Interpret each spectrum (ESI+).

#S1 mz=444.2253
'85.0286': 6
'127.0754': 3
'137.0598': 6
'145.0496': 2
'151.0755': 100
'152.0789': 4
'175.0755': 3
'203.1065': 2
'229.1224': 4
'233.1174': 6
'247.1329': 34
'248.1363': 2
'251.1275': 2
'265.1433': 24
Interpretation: Likely formula C21H30O9 ([M+NH4]+, ion C21H34NO9+). Estimated probability 0.99. RT 2.9 min.
Peak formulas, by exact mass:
265.1433 C15H21O4+
247.1329 C15H19O3+
233.1174 C14H17O3+
151.0755 C9H11O2+
137.0598 C8H9O2+
85.0286 C4H5O2+
Possible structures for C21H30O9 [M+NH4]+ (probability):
gamma-CEHC Glc, Cc1c(OC2OC(CO)C(O)C(O)C2O)cc2c(c1C)OC(C)(CCC(=O)O)CC2: 37%
none of these: 63%

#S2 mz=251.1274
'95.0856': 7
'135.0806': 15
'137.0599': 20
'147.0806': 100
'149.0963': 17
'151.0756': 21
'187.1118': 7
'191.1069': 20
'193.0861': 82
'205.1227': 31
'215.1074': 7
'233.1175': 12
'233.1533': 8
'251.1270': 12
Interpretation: Likely formula C14H18O4 ([M+H]+, ion C14H19O4+). Estimated probability 0.92. RT 2.9 min.
Peak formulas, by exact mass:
251.1270 C14H19O4+ (precursor)
233.1175 C14H17O3+ (loss of H2O)
215.1074 C14H15O2+ (loss of 2 H2O)
205.1227 C13H17O2+ (loss of CH2O2)
193.0861 C11H13O3+ (loss of C3H6O)
191.1069 C12H15O2+ (loss of C2H4O2)
187.1118 C13H15O+ (loss of CH2O2 + H2O)
151.0756 C9H11O2+
149.0963 C10H13O+
147.0806 C10H11O+
137.0599 C8H9O2+
135.0806 C9H11O+
95.0856 C7H11+

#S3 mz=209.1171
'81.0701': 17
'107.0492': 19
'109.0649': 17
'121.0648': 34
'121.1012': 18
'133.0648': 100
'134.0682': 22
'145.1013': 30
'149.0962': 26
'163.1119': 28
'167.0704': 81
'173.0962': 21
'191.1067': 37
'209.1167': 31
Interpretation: The ion is C12H17O3+. Estimated probability 1.00. RT 2.9 min.
Peak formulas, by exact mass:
209.1167 C12H17O3+ (precursor)
191.1067 C12H15O2+ (loss of H2O)
173.0962 C12H13O+ (loss of 2 H2O)
167.0704 C9H11O3+ (loss of C3H6)
163.1119 C11H15O+ (loss of CH2O2)
149.0962 C10H13O+ (loss of C2H4O2)
145.1013 C11H13+ (loss of CH2O2 + H2O)
133.0648 C9H9O+ (loss of C3H8O2)
121.1012 C9H13+ (loss of C3H4O3)
121.0648 C8H9O+ (loss of C4H8O2)
109.0649 C7H9O+
107.0492 C7H7O+
81.0701 C6H9+

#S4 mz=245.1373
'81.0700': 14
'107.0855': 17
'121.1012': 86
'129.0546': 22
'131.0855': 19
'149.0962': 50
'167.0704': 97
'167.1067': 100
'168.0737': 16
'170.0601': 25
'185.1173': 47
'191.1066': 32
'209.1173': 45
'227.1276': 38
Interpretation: Likely formula C12H20O5 ([M+H]+, ion C12H21O5+). Estimated probability 0.91. RT 2.9 min.
Peak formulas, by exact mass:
227.1276 C12H19O4+ (loss of H2O)
209.1173 C12H17O3+ (loss of 2 H2O)
191.1066 C12H15O2+ (loss of 3 H2O)
185.1173 C10H17O3+ (loss of C2H4O2)
167.1067 C10H15O2+ (loss of C2H6O3)
167.0704 C9H11O3+ (loss of C3H10O2)
149.0962 C10H13O+ (loss of C2H8O4)
131.0855 C10H11+
129.0546 C6H9O3+
121.1012 C9H13+
107.0855 C8H11+
81.0700 C6H9+
Possible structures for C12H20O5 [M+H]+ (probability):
6-[5-(carboxymethyl)oxolan-2-yl]hexanoic acid, O=C(O)CCCCCC1CCC(CC(=O)O)O1: 11%
none of these: 89%

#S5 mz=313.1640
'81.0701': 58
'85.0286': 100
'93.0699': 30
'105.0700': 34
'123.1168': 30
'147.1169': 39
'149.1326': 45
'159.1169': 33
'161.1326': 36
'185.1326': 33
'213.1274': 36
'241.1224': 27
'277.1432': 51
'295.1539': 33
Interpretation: Level 4: C16H25O6+. RT 2.9 min.
Peak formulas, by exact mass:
295.1539 C16H23O5+ (loss of H2O)
277.1432 C16H21O4+ (loss of 2 H2O)
241.1224 C16H17O2+ (loss of H8O4)
213.1274 C15H17O+
185.1326 C14H17+
161.1326 C12H17+
159.1169 C12H15+
149.1326 C11H17+
147.1169 C11H15+
123.1168 C9H15+
105.0700 C8H9+
93.0699 C7H9+
85.0286 C4H5O2+
81.0701 C6H9+

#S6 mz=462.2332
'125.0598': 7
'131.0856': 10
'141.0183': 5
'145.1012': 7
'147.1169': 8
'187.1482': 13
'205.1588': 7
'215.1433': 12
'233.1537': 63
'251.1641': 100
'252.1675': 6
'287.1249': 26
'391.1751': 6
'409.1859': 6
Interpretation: Likely formula C21H32O10 ([M+NH4]+, ion C21H36NO10+). Estimated probability 0.99. RT 2.9 min.
Peak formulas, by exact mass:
409.1859 C21H29O8+ (loss of 2 H2O + NH3)
391.1751 C21H27O7+ (loss of H9NO3)
251.1641 C15H23O3+
233.1537 C15H21O2+
215.1433 C15H19O+
205.1588 C14H21O+
187.1482 C14H19+
147.1169 C11H15+
145.1012 C11H13+
141.0183 C6H5O4+
131.0856 C10H11+
125.0598 C7H9O2+

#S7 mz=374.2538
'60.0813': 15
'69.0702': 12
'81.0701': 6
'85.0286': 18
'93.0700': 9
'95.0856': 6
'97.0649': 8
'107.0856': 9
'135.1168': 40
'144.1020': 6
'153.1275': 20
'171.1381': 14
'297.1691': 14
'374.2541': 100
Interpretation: Lipid: CAR 12:1;O2 (C19H35NO6, [M+H]+). The places of the oxygens and of any double bond are not determined. RT 2.9 min.
Peak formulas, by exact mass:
374.2541 C19H36NO6+ (precursor)
297.1691 C16H25O5+ (loss of C3H11NO)
171.1381 C10H19O2+
153.1275 C10H17O+
144.1020 C7H14NO2+
135.1168 C10H15+
107.0856 C8H11+
97.0649 C6H9O+
95.0856 C7H11+
93.0700 C7H9+
85.0286 C4H5O2+
81.0701 C6H9+
69.0702 C5H9+
60.0813 C3H10N+

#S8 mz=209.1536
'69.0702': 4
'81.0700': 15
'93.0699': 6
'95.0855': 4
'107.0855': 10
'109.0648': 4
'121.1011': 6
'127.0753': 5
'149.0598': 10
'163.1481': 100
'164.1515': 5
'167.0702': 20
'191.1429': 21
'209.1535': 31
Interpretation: Likely formula C13H20O2 ([M+H]+, ion C13H21O2+). Estimated probability 0.94. RT 3.0 min.
Peak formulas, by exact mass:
209.1535 C13H21O2+ (precursor)
191.1429 C13H19O+ (loss of H2O)
163.1481 C12H19+ (loss of CH2O2)
127.0753 C7H11O2+ (loss of C6H10)
121.1011 C9H13+ (loss of C4H8O2)
107.0855 C8H11+
93.0699 C7H9+
81.0700 C6H9+

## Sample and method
Organism or sample type: Homo sapiens
Mass spectrometer: Q Exactive
Study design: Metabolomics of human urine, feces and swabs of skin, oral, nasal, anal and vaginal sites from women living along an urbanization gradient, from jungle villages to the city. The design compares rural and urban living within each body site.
Run details: method: C18 positive ESI, Q Exactive; material: urine; extract: methanol; clinical group: healthy
Title: Amerindians UrbanizationGradient
MassIVE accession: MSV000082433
